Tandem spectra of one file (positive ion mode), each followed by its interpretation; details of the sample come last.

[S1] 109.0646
55.054 | 3 C4H7+ (C3H2O lost)
67.054 | 52 C5H7+ (C2H2O lost)
69.070 | 2
79.054 | 7 C6H7+ (CH2O lost)
81.070 | 26 C6H9+ (CO lost)
91.054 | 4 C7H7+ (H2O lost)
94.041 | 22 C6H6O+•
95.049 | 6 C6H7O+ (CH2 lost)
107.049 | 3
109.065 | 100 precursor
ID: Composition C7H9O+; not identified further. Confidence 1.00. Retention 1140 s.

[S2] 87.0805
55.054 | 100 C4H7+ (CH4O lost)
57.070 | 3
59.049 | 3
69.070 | 15 C5H9+ (H2O lost)
71.061 | 3
87.080 | 65 precursor
ID: Likely formula C5H10O ([M+H]+, ion C5H11O+). Class: Organooxygen compounds. Confidence 1.00. Retention 1200 s.
Chance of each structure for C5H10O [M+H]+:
Pentanal, CCCCC=O 0.06
2-Pentanone, CCCC(C)=O 0.05
Isovaleraldehyde, CC(C)CC=O 0.05
none of these 0.84

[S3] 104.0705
56.050 | 100 C3H6N+ (CH4O2 lost)
57.034 | 8 C3H5O+ (CH5NO lost)
58.065 | 28 C3H8N+ (CH2O2 lost)
60.081 | 6 C3H10N+ (CO2 lost)
72.044 | 16 C3H6NO+ (CH4O lost)
73.973 | 5
74.060 | 16 C3H8NO+ (CH2O lost)
76.076 | 7 C3H10NO+ (CO lost)
86.060 | 15 C4H8NO+ (H2O lost)
87.969 | 5
104.071 | 46 precursor
ID: Composition C4H10NO2+; not identified further. Confidence 1.00. Retention 1138 s.

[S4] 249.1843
95.085 | 1 C7H11+
107.085 | 1 C8H11+
109.101 | 1 C8H13+
119.085 | 2 C9H11+
121.101 | 1 C9H13+
133.101 | 3 C10H13+
147.117 | 2 C11H15+
150.067 | 1 C9H10O2+•
161.096 | 11 C11H13O+ (C5H12O lost)
175.112 | 2 C12H15O+ (C4H10O lost)
175.148 | 1 C13H19+ (C3H6O2 lost)
189.127 | 2 C13H17O+ (C3H8O lost)
189.164 | 4 C14H21+ (C2H4O2 lost)
193.123 | 3 C12H17O2+ (C4H8 lost)
203.179 | 4 C15H23+ (CH2O2 lost)
213.163 | 1 C16H21+ (2 H2O lost)
231.174 | 11 C16H23O+ (H2O lost)
249.184 | 100 precursor
ID: Composition C16H25O2+; not identified further. Confidence 1.00. Retention 1122 s.

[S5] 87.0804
55.054 | 100 C4H7+ (CH4O lost)
59.049 | 5 C3H7O+ (C2H4 lost)
69.070 | 28 C5H9+ (H2O lost)
87.080 | 66 precursor
ID: Likely formula C5H10O ([M+H]+, ion C5H11O+). Confidence 1.00. Retention 1164 s.
Chance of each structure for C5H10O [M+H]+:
Pentanal, CCCCC=O 0.06
2-Pentanone, CCCC(C)=O 0.05
Isovaleraldehyde, CC(C)CC=O 0.05
none of these 0.84

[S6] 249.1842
95.086 | 7 C7H11+
109.101 | 5 C8H13+
118.078 | 8
121.101 | 6 C9H13+
133.101 | 9 C10H13+
147.117 | 7 C11H15+
150.068 | 23 C9H10O2+•
160.125 | 10
161.096 | 100 C11H13O+ (C5H12O lost)
175.112 | 6 C12H15O+ (C4H10O lost)
176.119 | 10
189.127 | 5 C13H17O+ (C3H8O lost)
189.164 | 14 C14H21+ (C2H4O2 lost)
193.122 | 7 C12H17O2+ (C4H8 lost)
203.180 | 8 C15H23+ (CH2O2 lost)
208.993 | 7
231.174 | 28 C16H23O+ (H2O lost)
249.184 | 79 precursor
ID: Composition C16H25O2+; not identified further. Confidence 1.00. Retention 1155 s.

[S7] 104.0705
56.050 | 100 C3H6N+ (CH4O2 lost)
57.034 | 5 C3H5O+ (CH5NO lost)
58.065 | 28 C3H8N+ (CH2O2 lost)
60.081 | 6 C3H10N+ (CO2 lost)
72.045 | 12 C3H6NO+ (CH4O lost)
86.060 | 10 C4H8NO+ (H2O lost)
104.071 | 32 precursor
ID: Composition C4H10NO2+; not identified further. Confidence 1.00. Retention 1205 s.

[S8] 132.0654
56.050 | 4 C3H6N+ (C2H4O3 lost)
57.034 | 32 C3H5O+ (C2H5NO2 lost)
58.029 | 10 C2H4NO+ (C3H6O2 lost)
69.033 | 3 C4H5O+ (CH5NO2 lost)
70.909 | 2
70.911 | 2
84.044 | 9 C4H6NO+ (CH4O2 lost)
86.060 | 6 C4H8NO+ (CH2O2 lost)
114.055 | 5 C5H8NO2+ (H2O lost)
114.092 | 3
118.967 | 6
119.975 | 4
132.065 | 100 precursor
ID: Composition C5H10NO3+; not identified further. Confidence 1.00. Retention 1150 s.

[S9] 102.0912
56.050 | 4 C3H6N+ (C2H6O lost)
57.070 | 1 C4H9+ (CH3NO lost)
58.065 | 16 C3H8N+ (C2H4O lost)
60.045 | 2 C2H6NO+ (C3H6 lost)
60.081 | 1 C3H10N+ (C2H2O lost)
72.081 | 4 C4H10N+ (CH2O lost)
74.060 | 18 C3H8NO+ (C2H4 lost)
74.096 | 27 C4H12N+ (CO lost)
84.044 | 2
84.081 | 2 C5H10N+ (H2O lost)
85.028 | 5
102.091 | 100 precursor
ID: Composition C5H12NO+; not identified further. Confidence 1.00. Retention 1150 s.

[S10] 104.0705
56.050 | 100 C3H6N+ (CH4O2 lost)
57.034 | 8 C3H5O+ (CH5NO lost)
58.065 | 23 C3H8N+ (CH2O2 lost)
62.060 | 4 C2H8NO+ (C2H2O lost)
72.044 | 11 C3H6NO+ (CH4O lost)
74.060 | 10 C3H8NO+ (CH2O lost)
76.076 | 7 C3H10NO+ (CO lost)
86.060 | 15 C4H8NO+ (H2O lost)
87.068 | 7
104.071 | 36 precursor
ID: Composition C4H10NO2+; not identified further. Confidence 1.00. Retention 1125 s.

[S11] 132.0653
56.050 | 5 C3H6N+ (C2H4O3 lost)
57.034 | 25 C3H5O+ (C2H5NO2 lost)
58.029 | 12 C2H4NO+ (C3H6O2 lost)
68.898 | 2
76.010 | 2
76.881 | 2
84.044 | 10 C4H6NO+ (CH4O2 lost)
86.060 | 6 C4H8NO+ (CH2O2 lost)
114.055 | 8 C5H8NO2+ (H2O lost)
118.967 | 3
119.975 | 4
132.065 | 100 precursor
ID: Composition C5H10NO3+; not identified further. Confidence 1.00. Retention 1121 s.

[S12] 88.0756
60.081 | 2 C3H10N+ (CO lost)
68.049 | 1
70.065 | 22 C4H8N+ (H2O lost)
88.076 | 100 precursor
ID: Likely formula C4H9NO ([M+H]+, ion C4H10NO+). Confidence 0.97. Retention 1197 s.
Chance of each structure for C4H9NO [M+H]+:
Morpholine, C1COCCN1 0.33
2-(1-Aziridinyl)ethanol, OCCN1CC1 0.06
none of these 0.61

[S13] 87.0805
55.054 | 100 C4H7+ (CH4O lost)
59.049 | 4 C3H7O+ (C2H4 lost)
60.993 | 4
69.070 | 26 C5H9+ (H2O lost)
70.065 | 4
87.080 | 80 precursor
ID: Likely formula C5H10O ([M+H]+, ion C5H11O+). Confidence 1.00. Retention 1177 s.
Chance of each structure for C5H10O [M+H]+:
Pentanal, CCCCC=O 0.06
2-Pentanone, CCCC(C)=O 0.05
Isovaleraldehyde, CC(C)CC=O 0.05
none of these 0.84

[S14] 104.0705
56.050 | 100 C3H6N+ (CH4O2 lost)
57.034 | 5 C3H5O+ (CH5NO lost)
57.085 | 5
58.020 | 5
58.065 | 31 C3H8N+ (CH2O2 lost)
60.081 | 6 C3H10N+ (CO2 lost)
72.044 | 9 C3H6NO+ (CH4O lost)
74.060 | 10 C3H8NO+ (CH2O lost)
86.060 | 11 C4H8NO+ (H2O lost)
87.068 | 6
92.120 | 5
104.071 | 29 precursor
ID: Composition C4H10NO2+; not identified further. Confidence 1.00. Retention 1161 s.

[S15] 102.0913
56.050 | 3 C3H6N+ (C2H6O lost)
57.070 | 1 C4H9+ (CH3NO lost)
58.065 | 17 C3H8N+ (C2H4O lost)
60.044 | 1 C2H6NO+ (C3H6 lost)
72.081 | 4 C4H10N+ (CH2O lost)
74.060 | 10 C3H8NO+ (C2H4 lost)
74.096 | 29 C4H12N+ (CO lost)
84.044 | 1
84.081 | 2 C5H10N+ (H2O lost)
85.028 | 3
102.091 | 100 precursor
ID: Composition C5H12NO+; not identified further. Confidence 1.00. Retention 1206 s.

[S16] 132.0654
56.050 | 3 C3H6N+ (C2H4O3 lost)
57.034 | 25 C3H5O+ (C2H5NO2 lost)
58.029 | 9 C2H4NO+ (C3H6O2 lost)
79.091 | 2
84.044 | 10 C4H6NO+ (CH4O2 lost)
86.060 | 6 C4H8NO+ (CH2O2 lost)
90.901 | 3
114.055 | 8 C5H8NO2+ (H2O lost)
118.967 | 7
132.065 | 100 precursor
ID: Composition C5H10NO3+; not identified further. Confidence 1.00. Retention 1162 s.

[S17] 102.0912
56.050 | 4 C3H6N+ (C2H6O lost)
57.070 | 2 C4H9+ (CH3NO lost)
58.065 | 14 C3H8N+ (C2H4O lost)
72.081 | 4 C4H10N+ (CH2O lost)
74.060 | 15 C3H8NO+ (C2H4 lost)
74.096 | 25 C4H12N+ (CO lost)
84.044 | 2
84.081 | 1 C5H10N+ (H2O lost)
85.028 | 5
102.091 | 100 precursor
ID: Composition C5H12NO+; not identified further. Confidence 1.00. Retention 1120 s.

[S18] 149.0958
79.054 | 4 C6H7+ (C4H6O lost)
84.938 | 3
84.960 | 27
91.054 | 9 C7H7+ (C3H6O lost)
93.070 | 10 C7H9+ (C3H4O lost)
102.970 | 4
105.033 | 3 C7H5O+ (C3H8 lost)
107.049 | 9 C7H7O+ (C3H6 lost)
107.085 | 8 C8H11+ (C2H2O lost)
109.065 | 8 C7H9O+ (C3H4 lost)
119.060 | 3
121.028 | 10
121.065 | 65 C8H9O+ (C2H4 lost)
121.101 | 11 C9H13+ (CO lost)
131.049 | 3
131.086 | 5 C10H11+ (H2O lost)
149.096 | 100 precursor
ID: Composition C10H13O+; not identified further. Confidence 1.00. Retention 1121 s.

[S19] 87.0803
55.018 | 5
55.054 | 100 C4H7+ (CH4O lost)
59.049 | 8 C3H7O+ (C2H4 lost)
69.070 | 35 C5H9+ (H2O lost)
87.081 | 67 precursor
ID: Likely formula C5H10O ([M+H]+, ion C5H11O+). Confidence 1.00. Retention 1152 s.
Chance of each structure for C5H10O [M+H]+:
Pentanal, CCCCC=O 0.06
2-Pentanone, CCCC(C)=O 0.05
Isovaleraldehyde, CC(C)CC=O 0.05
none of these 0.84

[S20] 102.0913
56.050 | 2 C3H6N+ (C2H6O lost)
57.070 | 2 C4H9+ (CH3NO lost)
58.065 | 16 C3H8N+ (C2H4O lost)
60.044 | 2 C2H6NO+ (C3H6 lost)
60.081 | 1 C3H10N+ (C2H2O lost)
72.081 | 5 C4H10N+ (CH2O lost)
74.060 | 17 C3H8NO+ (C2H4 lost)
74.096 | 26 C4H12N+ (CO lost)
84.081 | 1 C5H10N+ (H2O lost)
85.028 | 4
102.091 | 100 precursor
ID: Composition C5H12NO+; not identified further. Confidence 1.00. Retention 1189 s.

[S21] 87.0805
55.054 | 100 C4H7+ (CH4O lost)
69.070 | 22 C5H9+ (H2O lost)
87.080 | 67 precursor
ID: Likely formula C5H10O ([M+H]+, ion C5H11O+). Confidence 1.00. Retention 1188 s.
Chance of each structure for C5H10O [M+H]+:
Pentanal, CCCCC=O 0.06
2-Pentanone, CCCC(C)=O 0.05
Isovaleraldehyde, CC(C)CC=O 0.05
none of these 0.84

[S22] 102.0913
56.050 | 2 C3H6N+ (C2H6O lost)
57.070 | 1 C4H9+ (CH3NO lost)
58.065 | 14 C3H8N+ (C2H4O lost)
59.049 | 1 C3H7O+ (C2H5N lost)
60.044 | 1 C2H6NO+ (C3H6 lost)
60.081 | 1 C3H10N+ (C2H2O lost)
72.081 | 4 C4H10N+ (CH2O lost)
74.060 | 17 C3H8NO+ (C2H4 lost)
74.096 | 23 C4H12N+ (CO lost)
84.044 | 1
84.081 | 2 C5H10N+ (H2O lost)
85.028 | 5
93.954 | 1
102.091 | 100 precursor
ID: Composition C5H12NO+; not identified further. Confidence 1.00. Retention 1131 s.

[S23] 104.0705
56.050 | 100 C3H6N+ (CH4O2 lost)
57.034 | 5 C3H5O+ (CH5NO lost)
58.065 | 22 C3H8N+ (CH2O2 lost)
60.081 | 5 C3H10N+ (CO2 lost)
74.060 | 7 C3H8NO+ (CH2O lost)
86.060 | 13 C4H8NO+ (H2O lost)
104.071 | 30 precursor
ID: Composition C4H10NO2+; not identified further. Confidence 1.00. Retention 1194 s.

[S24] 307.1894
59.049 | 6 C3H7O+
90.977 | 24
161.132 | 20 C12H17+
163.148 | 9 C12H19+
175.148 | 21 C13H19+
177.127 | 24 C12H17O+
201.164 | 9 C15H21+
203.179 | 28 C15H23+
211.148 | 11 C16H19+ (C2H8O4 lost)
219.174 | 70 C15H23O+ (C3H4O3 lost)
225.163 | 5 C17H21+ (CH6O4 lost)
243.174 | 11 C17H23O+ (CH2O2 + H2O lost)
247.169 | 100 C16H23O2+ (C2H4O2 lost)
251.106 | 5
261.164 | 11
261.184 | 10 C17H25O2+ (CH2O2 lost)
271.169 | 10 C18H23O2+ (2 H2O lost)
307.188 | 15 precursor
ID: Composition C18H27O4+; not identified further. Confidence 0.95. Retention 1149 s.

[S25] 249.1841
57.070 | 3 C4H9+
95.085 | 2 C7H11+
107.085 | 1 C8H11+
109.101 | 1 C8H13+
119.085 | 2 C9H11+
121.101 | 1 C9H13+
133.101 | 2 C10H13+
137.059 | 2 C8H9O2+
147.117 | 1 C11H15+
150.067 | 1
161.096 | 9 C11H13O+ (C5H12O lost)
167.107 | 1 C10H15O2+ (C6H10 lost)
189.164 | 4 C14H21+ (C2H4O2 lost)
193.122 | 25 C12H17O2+ (C4H8 lost)
203.179 | 3 C15H23+ (CH2O2 lost)
213.163 | 1 C16H21+ (2 H2O lost)
231.174 | 8 C16H23O+ (H2O lost)
249.184 | 100 precursor
ID: Composition C16H25O2+; not identified further. Confidence 1.00. Retention 1133 s.

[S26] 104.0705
56.050 | 100 C3H6N+ (CH4O2 lost)
57.034 | 5 C3H5O+ (CH5NO lost)
58.065 | 22 C3H8N+ (CH2O2 lost)
60.081 | 8 C3H10N+ (CO2 lost)
72.044 | 8 C3H6NO+ (CH4O lost)
74.060 | 9 C3H8NO+ (CH2O lost)
86.060 | 12 C4H8NO+ (H2O lost)
104.070 | 33 precursor
ID: Likely formula C4H9NO2 ([M+H]+, ion C4H10NO2+). Confidence 0.89. Retention 1174 s.

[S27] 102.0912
56.050 | 3 C3H6N+ (C2H6O lost)
58.065 | 16 C3H8N+ (C2H4O lost)
60.045 | 1 C2H6NO+ (C3H6 lost)
60.081 | 1 C3H10N+ (C2H2O lost)
72.081 | 4 C4H10N+ (CH2O lost)
74.060 | 11 C3H8NO+ (C2H4 lost)
74.096 | 25 C4H12N+ (CO lost)
84.044 | 1
85.028 | 4
102.091 | 100 precursor
ID: Composition C5H12NO+; not identified further. Confidence 1.00. Retention 1162 s.

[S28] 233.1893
95.086 | 12 C7H11+
105.070 | 6 C8H9+
109.101 | 10 C8H13+
113.096 | 26 C7H13O+
119.085 | 16 C9H11+
123.080 | 7 C8H11O+
133.101 | 7 C10H13+
145.101 | 6 C11H13+ (C5H12O lost)
159.117 | 11 C12H15+ (C4H10O lost)
163.111 | 6 C11H15O+ (C5H10 lost)
173.132 | 8 C13H17+ (C3H8O lost)
175.148 | 9 C13H19+ (C3H6O lost)
177.127 | 13 C12H17O+ (C4H8 lost)
187.148 | 9 C14H19+ (C2H6O lost)
191.143 | 54 C13H19O+ (C3H6 lost)
215.143 | 8
215.179 | 18 C16H23+ (H2O lost)
233.190 | 100 precursor
ID: Composition C16H25O+; not identified further. Confidence 1.00. Retention 1140 s.

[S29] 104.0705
56.050 | 100 C3H6N+ (CH4O2 lost)
58.065 | 28 C3H8N+ (CH2O2 lost)
72.044 | 11 C3H6NO+ (CH4O lost)
74.060 | 10 C3H8NO+ (CH2O lost)
86.060 | 17 C4H8NO+ (H2O lost)
87.068 | 5
89.984 | 4
90.060 | 5
94.116 | 5
104.070 | 40 precursor
ID: Composition C4H10NO2+; not identified further. Confidence 1.00. Retention 1150 s.

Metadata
Mass spectrometer: Q Exactive HF
This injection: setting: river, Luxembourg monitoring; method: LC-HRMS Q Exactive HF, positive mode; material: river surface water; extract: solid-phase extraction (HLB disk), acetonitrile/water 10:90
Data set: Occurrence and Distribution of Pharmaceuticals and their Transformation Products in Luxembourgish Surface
